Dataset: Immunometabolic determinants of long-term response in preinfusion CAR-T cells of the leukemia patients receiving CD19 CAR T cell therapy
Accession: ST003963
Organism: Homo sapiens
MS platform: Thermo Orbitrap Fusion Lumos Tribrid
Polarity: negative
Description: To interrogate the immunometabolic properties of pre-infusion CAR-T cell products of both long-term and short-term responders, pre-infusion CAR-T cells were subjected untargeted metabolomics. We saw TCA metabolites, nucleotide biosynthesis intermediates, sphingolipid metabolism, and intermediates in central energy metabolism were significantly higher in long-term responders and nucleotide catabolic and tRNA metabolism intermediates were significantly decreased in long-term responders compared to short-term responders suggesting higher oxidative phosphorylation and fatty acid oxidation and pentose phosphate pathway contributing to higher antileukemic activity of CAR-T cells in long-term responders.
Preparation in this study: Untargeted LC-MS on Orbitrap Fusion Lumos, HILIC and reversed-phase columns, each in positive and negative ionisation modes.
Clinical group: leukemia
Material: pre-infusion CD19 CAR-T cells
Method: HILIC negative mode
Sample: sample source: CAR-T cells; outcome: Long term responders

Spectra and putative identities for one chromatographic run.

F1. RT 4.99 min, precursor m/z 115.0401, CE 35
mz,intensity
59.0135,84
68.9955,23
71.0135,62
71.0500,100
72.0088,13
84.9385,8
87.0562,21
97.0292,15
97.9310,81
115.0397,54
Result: Ion formula C5H7O3-; adduct and structure open.
Annotated peaks: 115.0397 precursor; 97.0292 C5H5O2- loss of H2O; 71.0500 C4H7O- loss of CO2; 71.0135 C3H3O2- loss of C2H4O; 59.0135 C2H3O2- loss of C3H4O

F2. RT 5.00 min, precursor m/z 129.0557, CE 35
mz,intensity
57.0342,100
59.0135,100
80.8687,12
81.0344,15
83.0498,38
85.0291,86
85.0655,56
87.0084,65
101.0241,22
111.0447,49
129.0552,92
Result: Ion formula C6H9O3-; adduct and structure open.
Annotated peaks: 129.0552 precursor; 111.0447 C6H7O2- loss of H2O; 101.0241 C4H5O3- loss of C2H4; 87.0084 C3H3O3- loss of C3H6; 85.0655 C5H9O- loss of CO2; 85.0291 C4H5O2- loss of C2H4O; 83.0498 C5H7O- loss of CH2O2; 81.0344 C5H5O- loss of CH4O2; 59.0135 C2H3O2- loss of C4H6O; 57.0342 C3H5O- loss of C3H4O2

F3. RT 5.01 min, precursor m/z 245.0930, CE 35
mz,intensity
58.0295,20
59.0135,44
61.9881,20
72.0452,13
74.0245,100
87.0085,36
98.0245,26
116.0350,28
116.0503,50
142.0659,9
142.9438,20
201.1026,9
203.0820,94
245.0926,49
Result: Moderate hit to N-Acetyltryptophan, CC(O)=NC(Cc1c[nH]c2ccccc12)C(=O)O; C13H14N2O3 as [M-H]-. The formula is firmer than the structure.
Annotated peaks: 245.0926 precursor; 203.0820 C11H11N2O2- loss of C2H2O; 201.1026 C12H13N2O- loss of CO2; 142.0659 C10H8N- loss of C3H5NO3; 116.0503 C8H6N- loss of C5H7NO3; 116.0350 C4H6NO3- loss of C9H7N; 98.0245 C4H4NO2- loss of C9H9NO; 74.0245 C2H4NO2- loss of C11H9NO; 72.0452 C3H6NO- loss of C10H7NO2; 58.0295 C2H4NO- loss of C11H9NO2

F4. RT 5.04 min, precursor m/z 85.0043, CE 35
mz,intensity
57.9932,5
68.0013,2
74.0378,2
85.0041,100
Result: Likely formula C2H2N2O2 ([M-H]-, ion C2HN2O2-).
Annotated peaks: 85.0041 precursor; 68.0013 C2N2O-•; 57.9932 CNO2- loss of HCN

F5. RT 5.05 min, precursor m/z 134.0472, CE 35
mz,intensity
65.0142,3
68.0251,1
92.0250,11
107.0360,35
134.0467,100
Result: Best structure, with high confidence: Adenine, Nc1nc[nH]c2ncnc1-2 (C5H5N5, [M-H]-).
Structure candidates for C5H5N5 [M-H]-, most likely first: Adenine, Nc1nc[nH]c2ncnc1-2 0.95; not listed 0.05
Annotated peaks: 134.0467 precursor; 107.0360 C4H3N4- loss of HCN; 92.0250 C4H2N3- loss of CH2N2; 65.0142 C3HN2- loss of C2H3N3

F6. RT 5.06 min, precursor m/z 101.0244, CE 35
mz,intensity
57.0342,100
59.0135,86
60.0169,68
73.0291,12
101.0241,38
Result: Ion formula C4H5O3-; adduct and structure open.
Annotated peaks: 101.0241 precursor; 73.0291 C3H5O2- loss of CO; 59.0135 C2H3O2- loss of C2H2O; 57.0342 C3H5O- loss of CO2

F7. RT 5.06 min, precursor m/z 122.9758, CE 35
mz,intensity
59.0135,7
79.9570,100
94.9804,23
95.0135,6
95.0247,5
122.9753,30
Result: Ion formula C2H3O4S-; adduct and structure open.
Annotated peaks: 122.9753 precursor; 94.9804 CH3O3S- loss of CO; 59.0135 C2H3O2- loss of O2S

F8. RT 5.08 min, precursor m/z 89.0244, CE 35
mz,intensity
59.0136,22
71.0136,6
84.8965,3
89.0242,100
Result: Likely formula C3H6O3 ([M-H]-, ion C3H5O3-).
Structure candidates for C3H6O3 [M-H]-, most likely first: Dihydroxyacetone, O=C(CO)CO 0.36; cyclopropane-1,1,2-triol, OC1CC1(O)O 0.10; 3-(hydroxymethyl)oxiran-2-ol, OCC1OC1O 0.10; not listed 0.44
Annotated peaks: 89.0242 precursor; 71.0136 C3H3O2- loss of H2O; 59.0136 C2H3O2- loss of CH2O

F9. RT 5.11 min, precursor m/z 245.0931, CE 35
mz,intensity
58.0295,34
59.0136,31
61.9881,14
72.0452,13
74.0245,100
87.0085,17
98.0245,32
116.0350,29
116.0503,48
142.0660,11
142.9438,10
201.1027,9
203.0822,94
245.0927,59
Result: N-Acetyltryptophan, C13H14N2O3, [M-H]-, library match (level 2). SMILES CC(O)=NC(Cc1c[nH]c2ccccc12)C(=O)O.
Annotated peaks: 245.0927 precursor; 203.0822 C11H11N2O2- loss of C2H2O; 201.1027 C12H13N2O- loss of CO2; 142.0660 C10H8N- loss of C3H5NO3; 116.0503 C8H6N- loss of C5H7NO3; 116.0350 C4H6NO3- loss of C9H7N; 98.0245 C4H4NO2- loss of C9H9NO; 74.0245 C2H4NO2- glycinate; 72.0452 C3H6NO- loss of C10H7NO2; 58.0295 C2H4NO- loss of C11H9NO2

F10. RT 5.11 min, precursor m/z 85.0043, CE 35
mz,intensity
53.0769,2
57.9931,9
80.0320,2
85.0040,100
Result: Likely formula C2H2N2O2 ([M-H]-, ion C2HN2O2-).
Structure candidates for C2H2N2O2 [M-H]-, most likely first: 1-cyano-N-hydroxyformamide, N#CC(=O)NO 0.14; not listed 0.86
Annotated peaks: 85.0040 precursor; 57.9931 CNO2- loss of HCN

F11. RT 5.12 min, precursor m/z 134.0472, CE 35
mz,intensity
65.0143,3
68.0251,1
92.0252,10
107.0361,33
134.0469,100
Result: C5H5N5, seen as [M-H]-. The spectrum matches Adenine, Nc1ncnc2[nH]cnc12 (MSI level 2).
Annotated peaks: 134.0469 precursor; 107.0361 C4H3N4- loss of HCN; 92.0252 C4H2N3- loss of CH2N2; 65.0143 C3HN2- loss of C2H3N3

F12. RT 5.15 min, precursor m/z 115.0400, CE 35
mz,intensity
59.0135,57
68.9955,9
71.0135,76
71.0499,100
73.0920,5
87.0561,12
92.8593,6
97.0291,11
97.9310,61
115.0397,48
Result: Ion formula C5H7O3-; adduct and structure open.
Annotated peaks: 115.0397 precursor; 97.0291 C5H5O2- loss of H2O; 71.0499 C4H7O- loss of CO2; 71.0135 C3H3O2- loss of C2H4O; 59.0135 C2H3O2- loss of C3H4O

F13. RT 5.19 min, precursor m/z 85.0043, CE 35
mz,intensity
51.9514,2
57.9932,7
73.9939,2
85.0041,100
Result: Likely formula C2H2N2O2 ([M-H]-, ion C2HN2O2-).
Structure candidates for C2H2N2O2 [M-H]-, most likely first: 1-cyano-N-hydroxyformamide, N#CC(=O)NO 0.14; not listed 0.86
Annotated peaks: 85.0041 precursor; 57.9932 CNO2- loss of HCN

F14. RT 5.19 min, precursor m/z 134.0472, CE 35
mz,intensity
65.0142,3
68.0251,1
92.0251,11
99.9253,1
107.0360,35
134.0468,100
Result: Ion formula C5H4N5-; adduct and structure open.
Annotated peaks: 134.0468 precursor; 107.0360 C4H3N4- loss of HCN; 92.0251 C4H2N3- loss of CH2N2; 65.0142 C3HN2- loss of C2H3N3

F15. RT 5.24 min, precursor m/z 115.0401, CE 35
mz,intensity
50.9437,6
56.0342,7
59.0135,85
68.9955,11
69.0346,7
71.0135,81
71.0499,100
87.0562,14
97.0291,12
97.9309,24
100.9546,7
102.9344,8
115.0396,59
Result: Ion formula C5H7O3-; adduct and structure open.
Annotated peaks: 115.0396 precursor; 97.0291 C5H5O2- loss of H2O; 71.0499 C4H7O- loss of CO2; 71.0135 C3H3O2- loss of C2H4O; 69.0346 C4H5O- loss of CH2O2; 59.0135 C2H3O2- loss of C3H4O

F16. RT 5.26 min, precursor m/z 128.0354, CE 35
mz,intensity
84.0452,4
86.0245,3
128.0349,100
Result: Ion formula C5H6NO3-; adduct and structure open.
Annotated peaks: 128.0349 precursor; 86.0245 C3H4NO2- loss of C2H2O; 84.0452 C4H6NO- loss of CO2

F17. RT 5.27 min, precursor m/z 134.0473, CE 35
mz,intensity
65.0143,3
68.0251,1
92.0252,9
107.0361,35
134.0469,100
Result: Best structure, with high confidence: Adenine, Nc1nc[nH]c2ncnc1-2 (C5H5N5, [M-H]-).
Structure candidates for C5H5N5 [M-H]-, most likely first: Adenine, Nc1nc[nH]c2ncnc1-2 0.95; not listed 0.05
Annotated peaks: 134.0469 precursor; 107.0361 C4H3N4- loss of HCN; 92.0252 C4H2N3- loss of CH2N2; 65.0143 C3HN2- loss of C2H3N3

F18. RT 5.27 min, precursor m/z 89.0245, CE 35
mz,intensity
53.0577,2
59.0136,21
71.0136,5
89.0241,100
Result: Likely formula C3H6O3 ([M-H]-, ion C3H5O3-).
Structure candidates for C3H6O3 [M-H]-, most likely first: Dihydroxyacetone, O=C(CO)CO 0.36; 2-methyloxirane-2,3-diol, CC1(O)OC1O 0.09; cyclopropane-1,1,2-triol, OC1CC1(O)O 0.09; Methoxyacetic acid, COCC(=O)O 0.08; not listed 0.38
Annotated peaks: 89.0241 precursor; 71.0136 C3H3O2- loss of H2O; 59.0136 C2H3O2- loss of CH2O

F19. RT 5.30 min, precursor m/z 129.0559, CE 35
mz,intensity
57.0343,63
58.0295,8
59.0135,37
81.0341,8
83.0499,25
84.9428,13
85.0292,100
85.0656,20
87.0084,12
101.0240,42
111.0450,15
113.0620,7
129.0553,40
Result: Ion formula C6H9O3-; adduct and structure open.
Annotated peaks: 129.0553 precursor; 111.0450 C6H7O2- loss of H2O; 101.0240 C4H5O3- loss of C2H4; 87.0084 C3H3O3- loss of C3H6; 85.0656 C5H9O- loss of CO2; 85.0292 C4H5O2- loss of C2H4O; 83.0499 C5H7O- loss of CH2O2; 81.0341 C5H5O- loss of CH4O2; 59.0135 C2H3O2- loss of C4H6O; 57.0343 C3H5O- loss of C3H4O2

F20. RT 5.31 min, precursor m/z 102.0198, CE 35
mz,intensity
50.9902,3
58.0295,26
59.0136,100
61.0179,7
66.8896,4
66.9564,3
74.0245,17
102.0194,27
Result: Likely formula C3H5NO3 ([M-H]-, ion C3H4NO3-).
Structure candidates for C3H5NO3 [M-H]-, most likely first: N-formyl-N-hydroxyacetamide, CC(=O)N(O)C=O 0.15; N-formylglycine, O=CNCC(=O)O 0.09; 3-hydroxy-2-oxopropanamide, NC(=O)C(=O)CO (in silico) 0.03; not listed 0.73
Annotated peaks: 102.0194 precursor; 74.0245 C2H4NO2- loss of CO; 59.0136 C2H3O2- loss of HNCO; 58.0295 C2H4NO- loss of CO2
